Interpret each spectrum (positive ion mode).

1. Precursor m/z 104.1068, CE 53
58.0655 26 C3H8N+ (loss of C2H6O)
59.0736 6
60.0812 54 C3H10N+ (loss of C2H4O)
91.9518 27
97.8982 6
104.1074 100 C5H14NO+ (precursor)
Annotation?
Ion formula C5H14NO+; adduct and structure open. Class: Organonitrogen compounds. Eluted at 0.8 min.

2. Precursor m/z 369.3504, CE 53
55.0547 70 C4H7+
67.0546 100 C5H7+
69.0702 30 C5H9+
79.0545 71 C6H7+
81.0701 86 C6H9+
82.0734 26
91.0544 84 C7H7+
92.0578 29
93.0702 42 C7H9+
95.0494 27
95.0858 49 C7H11+
105.0702 70 C8H9+
106.0734 29
119.0860 26 C9H11+
Identity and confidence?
Ion formula C27H45+; adduct and structure open. Eluted at 0.9 min.

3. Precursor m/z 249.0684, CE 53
79.0544 27 C6H7+
89.0389 14 C7H5+
91.0545 31 C7H7+
95.0496 23 C6H7O+
103.0548 22 C8H7+
105.0702 22 C8H9+
116.0499 16 C8H6N+
130.0654 36 C9H8N+
144.0815 14 C10H10N+
161.0719 17 C9H9N2O+ (loss of C3H4OS)
177.0488 56 C9H9N2S+ (loss of C3H4O2)
192.0117 45 C9H6NO2S+ (loss of C3H7N)
231.0597 57 C12H11N2OS+ (loss of H2O)
249.0701 100 C12H13N2O2S+ (precursor)
Annotation?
Best formula C12H12N2O2S as [M+H]+; not identified further. Eluted at 1.0 min.

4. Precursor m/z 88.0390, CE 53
59.9444 3
70.0654 13
71.0131 100 C3H3O2+ (loss of NH3)
88.0395 20 C3H6NO2+ (precursor)
Which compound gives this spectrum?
Ion formula C3H6NO2+; adduct and structure open. Eluted at 1.3 min.

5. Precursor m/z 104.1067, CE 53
53.0178 6
58.0657 10 C3H8N+ (loss of C2H6O)
60.0812 28 C3H10N+ (loss of C2H4O)
104.1073 100 C5H14NO+ (precursor)
Annotation?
Ion formula C5H14NO+; adduct and structure open. Eluted at 1.3 min.

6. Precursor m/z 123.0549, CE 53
53.0391 10 C4H5+ (loss of C2H2N2O)
78.0342 5 C5H4N+ (loss of CH3NO)
80.0497 68 C5H6N+ (loss of HNCO)
96.0447 23 C5H6NO+ (loss of HCN)
123.0557 100 C6H7N2O+ (precursor)
Identity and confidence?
Level 2: Nicotinamide | C6H6N2O | [M+H]+ | NC(=O)c1cccnc1. (Pyridines and derivatives). Eluted at 1.6 min.

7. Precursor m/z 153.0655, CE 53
53.0391 20 C4H5+
67.0181 6 C4H3O+ (loss of C3H6N2O)
68.0497 2 C4H6N+ (loss of C3H3NO2)
80.0498 19 C5H6N+ (loss of C2H3NO2)
84.0447 9 C4H6NO+ (loss of C3H3NO)
92.0498 100 C6H6N+ (loss of CH3NO2)
95.0130 10 C5H3O2+ (loss of C2H6N2)
108.0447 22 C6H6NO+ (loss of CH3NO)
110.0606 2
115.0550 2
136.0389 2 C7H6NO2+ (loss of NH3)
153.0663 20 C7H9N2O2+ (precursor)
Identity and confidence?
C7H8N2O2, [M+H]+, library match (level 2). SMILES Cn1ccc(=O)c(C(=N)O)c1. Eluted at 1.7 min.

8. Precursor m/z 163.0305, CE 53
78.0466 4
95.0497 4
102.0468 8
126.0468 3
127.0548 7 C10H7+ (loss of HCl)
128.0625 100 C10H8+•
145.0657 9
155.0606 9
163.0314 40 C10H8Cl+ (precursor)
Identity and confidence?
Likely formula C10H7Cl ([M+H]+, ion C10H8Cl+). Eluted at 2.2 min.
Possible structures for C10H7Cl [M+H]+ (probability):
1-Chloronaphthalene, Clc1cccc2ccccc12: 0.30
2-Chloronaphthalene, Clc1ccc2ccccc2c1: 0.10
not listed: 0.60

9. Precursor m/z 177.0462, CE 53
65.0393 8 C5H5+
75.9319 8
78.0257 7
115.0543 34 C9H7+ (loss of C2H3Cl)
125.0155 16 C7H6Cl+ (loss of C4H4)
141.0703 100 C11H9+ (loss of HCl)
142.0782 63 C11H10+•
149.0166 14 C9H6Cl+ (loss of C2H4)
154.0504 27
162.0233 10 C10H7Cl+•
169.0766 9
177.0476 26 C11H10Cl+ (precursor)
Which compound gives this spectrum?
Ion formula C11H10Cl+; adduct and structure open. Eluted at 2.2 min.

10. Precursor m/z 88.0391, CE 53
58.0655 3
70.0655 5
71.0131 100 C3H3O2+ (loss of NH3)
88.0396 20 C3H6NO2+ (precursor)
What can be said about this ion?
Ion formula C3H6NO2+; adduct and structure open. Eluted at 2.3 min.

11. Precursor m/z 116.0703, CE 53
50.0798 10
70.0655 100 C4H8N+ (loss of CH2O2)
71.0131 82 C3H3O2+ (loss of C2H7N)
74.9814 14
88.0396 49 C3H6NO2+ (loss of C2H4)
Best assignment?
Likely formula C5H9NO2 ([M+H]+, ion C5H10NO2+). Eluted at 2.3 min.

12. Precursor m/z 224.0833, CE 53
67.0546 4 C5H7+
89.0388 10
99.0000 5
115.0546 9 C9H7+
116.0624 8
125.0157 100 C7H6Cl+ (loss of C5H9NO)
128.0624 9
129.0702 7 C10H9+ (loss of C2H6ClNO)
153.0704 6
163.0314 4 C10H8Cl+ (loss of C2H7NO)
165.0106 4 C9H6ClO+ (loss of C3H9N)
179.0626 11 C11H12Cl+ (loss of CH3NO)
207.0578 19 C12H12ClO+ (loss of NH3)
224.0841 8 C12H15ClNO+ (precursor)
Identity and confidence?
Tentative: Norketamine (C12H14ClNO, [M+H]+), NC1(c2ccccc2Cl)CCCCC1=O, or a close isomer. Eluted at 2.4 min.

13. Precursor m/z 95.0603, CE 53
54.0344 100 C3H4N+ (loss of C2H3N)
68.0582 2
75.9502 3
76.0587 2
Identity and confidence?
Ion formula C5H7N2+; adduct and structure open. Eluted at 2.4 min.

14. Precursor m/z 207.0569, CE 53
67.0546 8 C5H7+
89.0389 11 C7H5+
95.0494 9 C6H7O+
102.0467 7
115.0545 12 C9H7+ (loss of C3H5ClO)
116.0625 10 C9H8+•
125.0157 100 C7H6Cl+ (loss of C5H6O)
128.0624 10
129.0702 9 C10H9+ (loss of C2H3ClO)
138.9950 8 C7H4ClO+ (loss of C5H8)
141.0106 7 C7H6ClO+ (loss of C5H6)
165.0107 11 C9H6ClO+ (loss of C3H6)
179.0627 11 C11H12Cl+ (loss of CO)
207.0578 28 C12H12ClO+ (precursor)
What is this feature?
Ion formula C12H12ClO+; adduct and structure open. Eluted at 2.4 min.

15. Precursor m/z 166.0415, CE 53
63.0233 4 C5H3+
65.0390 2
72.9843 2
89.0389 31 C7H5+ (loss of C2H4ClN)
90.0467 12 C7H6+•
98.9999 16 C5H4Cl+ (loss of C4H5N)
125.0157 100 C7H6Cl+ (loss of C2H3N)
What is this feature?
Ion formula C9H9ClN+; adduct and structure open. Class: Benzene and substituted derivatives. Eluted at 2.4 min.

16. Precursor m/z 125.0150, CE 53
52.9731 2
63.0233 6 C5H3+ (loss of C2H3Cl)
65.0390 5 C5H5+ (loss of C2HCl)
66.0341 3
76.0718 3
83.0606 11
89.0388 35 C7H5+ (loss of HCl)
90.0467 18 C7H6+•
98.9999 20 C5H4Cl+ (loss of C2H2)
107.0606 9
125.0157 100 C7H6Cl+ (precursor)
What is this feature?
Ion formula C7H6Cl+; adduct and structure open. Eluted at 2.4 min.

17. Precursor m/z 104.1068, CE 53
58.0657 20 C3H8N+ (loss of C2H6O)
60.0812 40 C3H10N+ (loss of C2H4O)
71.8846 4
84.9251 4
91.9514 4
104.1074 100 C5H14NO+ (precursor)
Which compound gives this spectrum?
Ion formula C5H14NO+; adduct and structure open. Class: Organonitrogen compounds. Eluted at 2.4 min.

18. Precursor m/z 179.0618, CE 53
67.0546 2
89.0389 17 C7H5+ (loss of C4H7Cl)
90.0466 6
98.9998 8 C5H4Cl+ (loss of C6H8)
115.0546 5 C9H7+ (loss of C2H5Cl)
116.0625 3
125.0157 100 C7H6Cl+ (loss of C4H6)
128.0626 3
129.0704 9 C10H9+ (loss of CH3Cl)
144.0941 3
179.0629 10 C11H12Cl+ (precursor)
Which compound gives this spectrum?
Ion formula C11H12Cl+; adduct and structure open. Class: Benzene and substituted derivatives. Eluted at 2.5 min.

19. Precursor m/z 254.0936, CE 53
58.0292 43 C2H4NO+
115.0547 45 C9H7+
125.0158 100 C7H6Cl+
128.0626 41 C10H8+•
131.0734 28 C9H9N+•
141.0704 88 C11H9+
142.0785 53 C11H10+•
152.0267 53 C8H7ClN+
152.0628 18 C12H8+•
162.0238 14 C10H7Cl+•
163.0316 17 C10H8Cl+ (loss of C3H9NO2)
166.0426 24 C9H9ClN+ (loss of C4H8O2)
177.0472 18 C11H10Cl+ (loss of C2H7NO2)
254.0949 94 C13H17ClNO2+ (precursor)
What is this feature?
Likely formula C13H16ClNO2 ([M+H]+, ion C13H17ClNO2+). Eluted at 2.5 min.
Possible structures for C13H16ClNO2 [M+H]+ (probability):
4-Hydroxyketamine, CNC1(c2ccccc2Cl)CC(O)CCC1=O: 0.12
Cyclohexanone, 2-(2-chlorophenyl)-6-hydroxy-2-(methylamino), CNC1(c2ccccc2Cl)CCCC(O)C1=O: 0.12
CNC1(c2ccccc2Cl)CCC(O)CC1=O: 0.09
not listed: 0.67

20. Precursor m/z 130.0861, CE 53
57.0704 95 C4H9+ (loss of C2H3NO2)
71.0131 100 C3H3O2+ (loss of C3H9N)
88.0400 88 C3H6NO2+ (loss of C3H6)
128.1603 97
What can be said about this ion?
Ion formula C6H12NO2+; adduct and structure open. Eluted at 2.5 min.

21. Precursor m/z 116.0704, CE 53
55.0548 41 C4H7+ (loss of CH3NO2)
59.0498 20 C3H7O+ (loss of C2H3NO)
59.0735 21
72.0811 100 C4H10N+ (loss of CO2)
91.9486 15
What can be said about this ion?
Ion formula C5H10NO2+; adduct and structure open. Eluted at 2.5 min.
Possible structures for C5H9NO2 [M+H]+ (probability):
4,4-dimethyl-1,3-oxazolidin-2-one, CC1(C)COC(=O)N1: 0.24
but-1-en-2-ylcarbamic acid, C=C(CC)NC(=O)O: 0.09
cyclopropylmethylcarbamic acid, O=C(O)NCC1CC1: 0.03
not listed: 0.64

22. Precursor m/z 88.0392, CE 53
58.0656 6
70.0292 5 C3H4NO+ (loss of H2O)
70.0655 10
71.0131 100 C3H3O2+ (loss of NH3)
88.0397 18 C3H6NO2+ (precursor)
What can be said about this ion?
Ion formula C3H6NO2+; adduct and structure open. Eluted at 2.6 min.

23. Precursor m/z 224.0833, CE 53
67.0546 4 C5H7+
89.0388 10
98.9999 5
115.0545 8 C9H7+
116.0624 8
125.0157 100 C7H6Cl+ (loss of C5H9NO)
128.0624 8
129.0702 7 C10H9+ (loss of C2H6ClNO)
152.0624 4
153.0703 6
163.0314 4 C10H8Cl+ (loss of C2H7NO)
179.0627 10 C11H12Cl+ (loss of CH3NO)
207.0577 19 C12H12ClO+ (loss of NH3)
224.0843 8 C12H15ClNO+ (precursor)
Which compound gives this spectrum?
Level 3: C12H14ClNO | [M+H]+ | Norketamine or isomer | NC1(c2ccccc2Cl)CCCCC1=O. (Benzenoids / Benzene and substituted derivatives). Eluted at 2.8 min.

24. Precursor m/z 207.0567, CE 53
67.0546 9 C5H7+
89.0389 14 C7H5+
95.0495 9 C6H7O+
98.9999 7 C5H4Cl+
102.0468 9
115.0545 12 C9H7+ (loss of C3H5ClO)
116.0624 12 C9H8+•
125.0157 100 C7H6Cl+ (loss of C5H6O)
128.0624 12 C10H8+•
129.0703 11 C10H9+ (loss of C2H3ClO)
138.9949 7 C7H4ClO+ (loss of C5H8)
165.0106 13 C9H6ClO+ (loss of C3H6)
179.0625 10 C11H12Cl+ (loss of CO)
207.0578 27 C12H12ClO+ (precursor)
Identity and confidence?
Ion formula C12H12ClO+; adduct and structure open. Eluted at 2.8 min.
Possible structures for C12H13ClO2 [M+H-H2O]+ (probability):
2-(2-chlorophenyl)-2-hydroxycyclohexan-1-one, O=C1CCCCC1(O)c1ccccc1Cl: 0.15
not listed: 0.85

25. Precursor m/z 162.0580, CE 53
55.0184 3
57.9876 4
58.0656 51 C3H8N+
58.9955 100 C2H3S+
65.0390 2
73.0109 13 C3H5S+ (loss of C3H7NO2)
76.0218 4 C2H6NS+ (loss of C4H6O2)
86.9901 12 C3H3OS+ (loss of C3H9NO)
99.0267 12 C5H7S+ (loss of CH5NO2)
105.0010 5 C3H5O2S+ (loss of C3H7N)
116.0536 7 C5H10NS+ (loss of CH2O2)
145.0320 14 C6H9O2S+ (loss of NH3)
162.0577 8 C6H12NO2S+ (precursor)
Annotation?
Likely formula C6H11NO2S ([M+H]+, ion C6H12NO2S+). Class: Carboxylic acids and derivatives. Eluted at 2.8 min.
Possible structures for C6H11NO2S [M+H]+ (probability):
CC1(C)NC(C(=O)O)CS1: 0.29
2-ethyl-1,3-thiazolidine-4-carboxylic acid, CCC1NC(C(=O)O)CS1: 0.24
6-methylthiomorpholine-3-carboxylic acid, CC1CNC(C(=O)O)CS1: 0.04
not listed: 0.43

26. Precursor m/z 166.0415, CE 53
59.0626 3
61.0022 5
63.0235 4
65.0390 4 C5H5+
72.9842 3
89.0389 29 C7H5+ (loss of C2H4ClN)
90.0467 12 C7H6+•
98.9999 16 C5H4Cl+ (loss of C4H5N)
125.0157 100 C7H6Cl+ (loss of C2H3N)
148.0399 3
Identity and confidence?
Ion formula C9H9ClN+; adduct and structure open. Class: Benzene and substituted derivatives. Eluted at 2.8 min.

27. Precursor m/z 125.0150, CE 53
63.0234 6 C5H3+ (loss of C2H3Cl)
72.9842 7 C3H2Cl+ (loss of C4H4)
86.9983 5
89.0388 44 C7H5+ (loss of HCl)
90.0468 15 C7H6+•
90.0936 5
98.0514 6
98.9999 16 C5H4Cl+ (loss of C2H2)
125.0157 100 C7H6Cl+ (precursor)
Annotation?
Ion formula C7H6Cl+; adduct and structure open. Eluted at 2.8 min.

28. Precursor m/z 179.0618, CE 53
67.0546 3
89.0389 16 C7H5+ (loss of C4H7Cl)
90.0467 5
98.9999 9 C5H4Cl+ (loss of C6H8)
115.0547 5 C9H7+ (loss of C2H5Cl)
116.0627 5
125.0157 100 C7H6Cl+ (loss of C4H6)
128.0627 4
129.0702 10 C10H9+ (loss of CH3Cl)
144.0939 3
151.0315 2
179.0630 9 C11H12Cl+ (precursor)
What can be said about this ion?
Ion formula C11H12Cl+; adduct and structure open. Class: Benzene and substituted derivatives. Eluted at 2.9 min.

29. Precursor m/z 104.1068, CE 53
51.9218 2
58.0656 9 C3H8N+ (loss of C2H6O)
60.0812 18 C3H10N+ (loss of C2H4O)
104.1073 100 C5H14NO+ (precursor)
What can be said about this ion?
Ion formula C5H14NO+; adduct and structure open. Eluted at 2.9 min.

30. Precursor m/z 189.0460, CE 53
128.0626 8
152.0625 39
153.0703 100 C12H9+ (loss of HCl)
154.0782 58 C12H10+•
169.0651 3
189.0471 33 C12H10Cl+ (precursor)
Which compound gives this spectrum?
Ion formula C12H10Cl+; adduct and structure open. Eluted at 3.0 min.
Possible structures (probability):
1-(8-chloronaphthalen-1-yl)ethanol, CC(O)c1cccc2cccc(Cl)c12 as [M+H-H2O]+: 0.14
Clc1ccc(-c2ccccc2)cc1 as [M+H]+: 0.05
not listed: 0.81

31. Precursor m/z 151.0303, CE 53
72.9374 3
89.0390 6 C7H5+ (loss of C2H3Cl)
91.9492 3
113.9640 3
115.0546 100 C9H7+ (loss of HCl)
116.0625 72 C9H8+•
125.0158 5 C7H6Cl+ (loss of C2H2)
151.0313 43 C9H8Cl+ (precursor)
Which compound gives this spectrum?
Ion formula C9H8Cl+; adduct and structure open. Eluted at 3.0 min.

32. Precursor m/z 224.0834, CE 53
67.0546 4 C5H7+
89.0388 9
99.0001 5
115.0545 9 C9H7+
116.0627 8
125.0157 100 C7H6Cl+ (loss of C5H9NO)
128.0624 7
129.0704 7 C10H9+ (loss of C2H6ClNO)
152.0626 4
153.0705 5
163.0315 3 C10H8Cl+ (loss of C2H7NO)
179.0626 11 C11H12Cl+ (loss of CH3NO)
207.0579 18 C12H12ClO+ (loss of NH3)
224.0831 7 C12H15ClNO+ (precursor)
What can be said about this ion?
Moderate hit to Norketamine, NC1(c2ccccc2Cl)CCCCC1=O; C12H14ClNO as [M+H]+. The formula is firmer than the structure. Eluted at 3.1 min.

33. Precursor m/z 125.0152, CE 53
63.0233 7 C5H3+ (loss of C2H3Cl)
65.0390 3 C5H5+ (loss of C2HCl)
66.0468 1
72.9843 4 C3H2Cl+ (loss of C4H4)
74.9999 2 C3H4Cl+ (loss of C4H2)
89.0389 38 C7H5+ (loss of HCl)
90.0467 16 C7H6+•
98.9999 21 C5H4Cl+ (loss of C2H2)
125.0157 100 C7H6Cl+ (precursor)
What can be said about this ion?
Ion formula C7H6Cl+; adduct and structure open. Eluted at 3.2 min.

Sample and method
Sample origin: Rattus norvegicus
MS platform: Thermo Q Exactive Orbitrap
Material: serum
Treatment: vehicle (saline)
Health: control (group housed)
Time: 3 weeks treatment
Sample: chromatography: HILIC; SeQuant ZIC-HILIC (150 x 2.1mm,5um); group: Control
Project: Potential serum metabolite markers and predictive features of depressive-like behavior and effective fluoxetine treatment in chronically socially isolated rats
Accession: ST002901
